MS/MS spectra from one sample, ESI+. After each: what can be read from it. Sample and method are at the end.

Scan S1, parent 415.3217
Large (over 50%)	415.319 [C27H43O3+ precursor]
Medium (10 to 50%)	397.309 [C27H41O2+ (H2O lost)]
Small (up to 10%)	147.117; 173.132 [C13H17+]; 175.148; 191.141; 205.158 [C14H21O+]; 247.205 [C17H27O+]; 379.298 [C27H39O+ (2 H2O lost)]; 398.311
ID: Ion formula C27H43O3+; adduct and structure open. Confidence 1.00. RT 534 s.

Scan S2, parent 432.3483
Large (over 50%)	397.309 [C27H41O2+ (H2O + NH3 lost)]; 415.319 [C27H43O3+ (NH3 lost)]
Medium (10 to 50%)	416.324
Small (up to 10%)	187.147 [C14H19+]; 189.163 [C14H21+]; 191.141; 195.136; 379.296; 398.313; 432.348 [C27H46NO3+ precursor]
ID: C27H46NO3+; most likely C27H42O3 as [M+NH4]+. No structure assigned. Confidence 0.98. RT 538 s.

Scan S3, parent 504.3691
Large (over 50%)	469.330 [C30H45O4+ (H2O + NH3 lost)]; 487.342 [C30H47O5+ (NH3 lost)]
Medium (10 to 50%)	109.101 [C8H13+]; 347.222 [C21H31O4+]; 451.322 [C30H43O3+ (2 H2O + NH3 lost)]; 453.334; 470.339 [C30H46O4+•]; 488.346; 504.367 [C30H50NO5+ precursor]
Small (up to 10%)	133.102
ID: Ion formula C30H50NO5+; adduct and structure open. Confidence 1.00. RT 525 s.

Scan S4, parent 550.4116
Large (over 50%)	337.237 [C20H33O4+]; 455.352 [C30H47O3+ (C2H9NO3 lost)]
Medium (10 to 50%)	121.102; 147.116; 165.127 [C11H17O+]; 456.356; 473.361 [C30H49O4+ (C2H7NO2 lost)]; 515.373 [C32H51O5+ (H2O + NH3 lost)]
Small (up to 10%)	123.116; 338.241
ID: C32H56NO6+; most likely C32H52O6 as [M+NH4]+. No structure assigned. Confidence 0.92. RT 518 s.

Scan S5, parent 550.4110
Large (over 50%)	337.236 [C20H33O4+]; 455.350 [C30H47O3+ (C2H9NO3 lost)]; 499.377
Medium (10 to 50%)	121.101; 165.127 [C11H17O+]; 338.238; 421.345 [C30H45O+]; 439.353; 500.378; 515.372 [C32H51O5+ (H2O + NH3 lost)]
ID: C32H56NO6+; most likely C32H52O6 as [M+NH4]+. No structure assigned. Confidence 0.96. RT 535 s.

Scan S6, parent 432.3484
Large (over 50%)	397.309 [C27H41O2+ (H2O + NH3 lost)]; 415.320 [C27H43O3+ (NH3 lost)]
Medium (10 to 50%)	416.323
Small (up to 10%)	187.148 [C14H19+]; 191.142 [C13H19O+]; 195.137 [C12H19O2+]; 209.153 [C13H21O2+]; 379.297; 398.312; 432.345 [C27H46NO3+ precursor]
ID: Ion formula C27H46NO3+; adduct and structure open. Confidence 1.00. RT 533 s.

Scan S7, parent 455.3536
Large (over 50%)	455.352 [C30H47O3+ precursor]
Medium (10 to 50%)	397.310 [C27H41O2+ (C3H6O lost)]; 421.345; 437.341 [C30H45O2+ (H2O lost)]
Small (up to 10%)	161.133; 187.147 [C14H19+]; 205.158 [C14H21O+]; 379.298 [C27H39O+ (C3H8O2 lost)]; 419.331 [C30H43O+ (2 H2O lost)]; 438.347
ID: Ion formula C30H47O3+; adduct and structure open. Confidence 0.98. RT 525 s.

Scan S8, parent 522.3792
Large (over 50%)	95.085 [C7H11+]; 107.085 [C8H11+]; 109.101 [C8H13+]; 121.102; 163.112 [C11H15O+]; 291.229; 453.335; 469.330 [C30H45O4+ (2 H2O + NH3 lost)]; 487.339 [C30H47O5+ (H2O + NH3 lost)]; 505.352 [C30H49O6+ (NH3 lost)]
ID: Ion formula C30H52NO6+; adduct and structure open. Confidence 0.98. RT 525 s.

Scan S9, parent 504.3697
Large (over 50%)	469.330 [C30H45O4+ (H2O + NH3 lost)]; 487.340 [C30H47O5+ (NH3 lost)]
Medium (10 to 50%)	125.095 [C8H13O+]; 277.214; 345.244 [C22H33O3+]; 451.319 [C30H43O3+ (2 H2O + NH3 lost)]; 470.337 [C30H46O4+•]; 488.368; 504.365 [C30H50NO5+ precursor]
Small (up to 10%)	153.091 [C9H13O2+]
ID: C30H50NO5+; most likely C30H46O5 as [M+NH4]+. No structure assigned. Confidence 0.95. RT 535 s.

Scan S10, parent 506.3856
Large (over 50%)	217.122 [C14H17O2+]; 471.346 [C30H47O4+ (H2O + NH3 lost)]
Medium (10 to 50%)	119.086 [C9H11+]; 145.102 [C11H13+]; 161.133; 163.112 [C11H15O+]; 171.117 [C13H15+]; 199.111 [C14H15O+]; 453.338 [C30H45O3+ (2 H2O + NH3 lost)]; 489.355 [C30H49O5+ (NH3 lost)]
ID: Ion formula C30H52NO5+; adduct and structure open. Confidence 0.99. RT 521 s.

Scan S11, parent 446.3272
Large (over 50%)	385.272 [C25H37O3+ (C2H7NO lost)]; 429.302 [C27H41O4+ (NH3 lost)]
Medium (10 to 50%)	159.120; 161.133; 175.147; 247.203; 411.290 [C27H39O3+ (H2O + NH3 lost)]; 411.321; 427.359; 430.301
ID: Ion formula C27H44NO4+; adduct and structure open. Confidence 0.99. RT 530 s.

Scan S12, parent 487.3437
Large (over 50%)	469.332 [C30H45O4+ (H2O lost)]; 471.346; 487.344 [C30H47O5+ precursor]
Medium (10 to 50%)	153.091 [C9H13O2+]; 329.211 [C21H29O3+]; 435.324; 451.318 [C30H43O3+ (2 H2O lost)]; 452.331 [C30H44O3+•]; 453.334; 470.335
ID: Ion formula C30H47O5+; adduct and structure open. Confidence 0.91. RT 521 s.

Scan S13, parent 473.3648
Large (over 50%)	175.148; 177.164 [C13H21+]; 397.310 [C27H41O2+ (C3H8O2 lost)]; 439.357; 455.352 [C30H47O3+ (H2O lost)]; 473.363 [C30H49O4+ precursor]
Medium (10 to 50%)	187.148 [C14H19+]; 311.237 [C22H31O+]; 379.299 [C27H39O+ (C3H10O3 lost)]; 437.342 [C30H45O2+ (2 H2O lost)]
ID: Ion formula C30H49O4+; adduct and structure open. Confidence 1.00. RT 509 s.

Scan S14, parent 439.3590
Large (over 50%)	439.359 [C30H47O2+ precursor]
Medium (10 to 50%)	233.190 [C16H25O+]; 421.347 [C30H45O+ (H2O lost)]
Small (up to 10%)	109.102 [C8H13+]; 159.117 [C12H15+]; 163.149; 205.160; 215.180 [C16H23+]; 217.195 [C16H25+]; 422.349
ID: Ion formula C30H47O2+; adduct and structure open. Likely class: Prenol lipids. Confidence 1.00. RT 524 s.

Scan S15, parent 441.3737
Large (over 50%)	423.362 [C30H47O+ (H2O lost)]; 441.373 [C30H49O2+ precursor]
Medium (10 to 50%)	109.101 [C8H13+]; 203.179 [C15H23+]; 205.159 [C14H21O+]; 207.174 [C14H23O+]; 217.196 [C16H25+]; 315.268 [C22H35O+]; 329.281; 424.366
ID: Ion formula C30H49O2+; adduct and structure open. Confidence 1.00. RT 519 s.

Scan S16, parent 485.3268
Large (over 50%)	467.316 [C30H43O4+ (H2O lost)]; 485.327 [C30H45O5+ precursor]
Medium (10 to 50%)	449.306 [C30H41O3+ (2 H2O lost)]; 451.321; 468.321; 469.333
Small (up to 10%)	109.101 [C8H13+]; 159.116; 167.107 [C10H15O2+]; 450.314
ID: Ion formula C30H45O5+; adduct and structure open. Confidence 0.92. RT 516 s.

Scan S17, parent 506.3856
Large (over 50%)	489.358 [C30H49O5+ (NH3 lost)]
Medium (10 to 50%)	95.086 [C7H11+]; 121.100; 135.117; 161.133; 203.143 [C14H19O+]; 221.153 [C14H21O2+]; 455.352; 471.347 [C30H47O4+ (H2O + NH3 lost)]; 490.361
ID: Ion formula C30H52NO5+; adduct and structure open. Confidence 0.99. RT 506 s.

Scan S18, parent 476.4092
Large (over 50%)	441.372 [C30H49O2+ (H2O + NH3 lost)]
Medium (10 to 50%)	423.362 [C30H47O+ (2 H2O + NH3 lost)]; 442.376; 459.348; 459.383 [C30H51O3+ (NH3 lost)]
Small (up to 10%)	295.172; 296.175; 297.170; 405.351 [C30H45+ (H9NO3 lost)]; 476.407 [C30H54NO3+ precursor]
ID: C30H54NO3+; most likely C30H50O3 as [M+NH4]+. No structure assigned. Confidence 0.93. RT 528 s.

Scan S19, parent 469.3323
Large (over 50%)	469.331 [C30H45O4+ precursor]
Medium (10 to 50%)	451.321 [C30H43O3+ (H2O lost)]; 452.321
Small (up to 10%)	105.072; 109.101 [C8H13+]; 165.126; 433.313; 435.323; 453.307; 453.339
ID: Ion formula C30H45O4+; adduct and structure open. Confidence 0.98. RT 505 s.

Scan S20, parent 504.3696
Large (over 50%)	469.332 [C30H45O4+ (H2O + NH3 lost)]; 487.343 [C30H47O5+ (NH3 lost)]
Medium (10 to 50%)	197.117 [C11H17O3+]; 273.221 [C19H29O+]; 451.321 [C30H43O3+ (2 H2O + NH3 lost)]; 470.336; 488.345
Small (up to 10%)	119.084; 453.338; 504.365 [C30H50NO5+ precursor]
ID: Ion formula C30H50NO5+; adduct and structure open. Confidence 1.00. RT 509 s.

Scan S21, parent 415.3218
Large (over 50%)	397.309 [C27H41O2+ (H2O lost)]; 415.320 [C27H43O3+ precursor]
Medium (10 to 50%)	161.131; 221.154 [C14H21O2+]; 379.299 [C27H39O+ (2 H2O lost)]; 399.329
Small (up to 10%)	107.087; 175.147; 189.163 [C14H21+]; 381.315
ID: Ion formula C27H43O3+; adduct and structure open. Confidence 1.00. RT 528 s.

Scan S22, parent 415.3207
Large (over 50%)	415.321 [C27H43O3+ precursor]
Medium (10 to 50%)	207.177; 379.299 [C27H39O+ (2 H2O lost)]; 397.309 [C27H41O2+ (H2O lost)]; 398.318 [C27H42O2+•]
Small (up to 10%)	95.085 [C7H11+]; 149.133; 161.133; 175.147; 399.324
ID: C27H43O3+; most likely C27H42O3 as [M+H]+. No structure assigned. Confidence 0.81. RT 515 s.

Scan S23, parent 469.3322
Large (over 50%)	451.319 [C30H43O3+ (H2O lost)]; 469.330 [C30H45O4+ precursor]
Medium (10 to 50%)	433.310 [C30H41O2+ (2 H2O lost)]; 435.318; 452.328 [C30H44O3+•]; 453.337
Small (up to 10%)	175.110; 175.148; 219.138 [C14H19O2+]; 423.327 [C29H43O2+ (CH2O2 lost)]
ID: Ion formula C30H45O4+; adduct and structure open. Confidence 1.00. May be an in-source fragment of S20. RT 509 s.

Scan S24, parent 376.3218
Large (over 50%)	341.284 [C24H37O+ (H2O + NH3 lost)]; 359.294 [C24H39O2+ (NH3 lost)]
Medium (10 to 50%)	109.101 [C8H13+]; 189.163 [C14H21+]; 231.174 [C16H23O+]; 323.273 [C24H35+ (2 H2O + NH3 lost)]; 342.287; 360.297
Small (up to 10%)	127.112 [C8H15O+]; 229.197
ID: C24H42NO2+; most likely C24H38O2 as [M+NH4]+. No structure assigned. Confidence 0.93. RT 512 s.

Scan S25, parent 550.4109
Large (over 50%)	455.352 [C30H47O3+ (C2H9NO3 lost)]
Medium (10 to 50%)	121.101; 123.115; 147.117; 165.127 [C11H17O+]; 337.236 [C20H33O4+]; 456.354; 473.360; 515.376 [C32H51O5+ (H2O + NH3 lost)]
Small (up to 10%)	516.374
ID: C32H56NO6+; most likely C32H52O6 as [M+NH4]+. No structure assigned. Confidence 0.91. RT 516 s.

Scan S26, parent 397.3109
Large (over 50%)	397.311 [C27H41O2+ precursor]
Medium (10 to 50%)	175.147; 187.147 [C14H19+]; 205.159 [C14H21O+]; 379.300 [C27H39O+ (H2O lost)]
Small (up to 10%)	161.132; 173.133 [C13H17+]; 201.165 [C15H21+]; 219.175 [C15H23O+]; 380.304
ID: Ion formula C27H41O2+; adduct and structure open. Confidence 1.00. RT 504 s.

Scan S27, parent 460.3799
Large (over 50%)	443.352 [C29H47O3+ (NH3 lost)]
Medium (10 to 50%)	425.342 [C29H45O2+ (H2O + NH3 lost)]; 444.356; 460.378 [C29H50NO3+ precursor]
Small (up to 10%)	407.333 [C29H43O+ (2 H2O + NH3 lost)]; 426.347; 442.340; 442.375
ID: C29H50NO3+; most likely C29H46O3 as [M+NH4]+. No structure assigned. Confidence 0.90. RT 514 s.

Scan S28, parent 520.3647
Large (over 50%)	385.274 [C25H37O3+]; 467.315 [C30H43O4+ (2 H2O + NH3 lost)]; 485.326 [C30H45O5+ (H2O + NH3 lost)]
Medium (10 to 50%)	169.086 [C9H13O3+]; 386.275; 468.318; 486.330; 503.336 [C30H47O6+ (NH3 lost)]
Small (up to 10%)	193.085 [C11H13O3+]; 449.307 [C30H41O3+ (H9NO3 lost)]
ID: C30H50NO6+; most likely C30H46O6 as [M+NH4]+. No structure assigned. Confidence 0.98. RT 513 s.

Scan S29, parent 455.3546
Large (over 50%)	455.354 [C30H47O3+ precursor]
Medium (10 to 50%)	397.310 [C27H41O2+ (C3H6O lost)]
Small (up to 10%)	121.101; 225.164 [C17H21+]; 339.267 [C24H35O+]; 379.299 [C27H39O+ (C3H8O2 lost)]; 395.293 [C27H39O2+ (C3H8O lost)]; 398.313; 437.342 [C30H45O2+ (H2O lost)]; 438.344
ID: Ion formula C30H47O3+; adduct and structure open. Confidence 1.00. RT 509 s.

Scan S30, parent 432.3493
Large (over 50%)	415.318 [C27H43O3+ (NH3 lost)]
Medium (10 to 50%)	397.309 [C27H41O2+ (H2O + NH3 lost)]; 416.322
Small (up to 10%)	187.148 [C14H19+]; 191.142; 195.135; 209.155; 379.297; 398.311; 432.344 [C27H46NO3+ precursor]
ID: C27H46NO3+; most likely C27H42O3 as [M+NH4]+. No structure assigned. Likely class: Steroids and steroid derivatives. Confidence 0.97. RT 531 s.

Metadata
Source given for the study: eudicotyledons
Acquired on: Maxis II q-TOF
Preparation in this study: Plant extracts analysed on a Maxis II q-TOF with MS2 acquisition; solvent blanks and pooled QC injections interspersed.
Dataset: Various plant parts
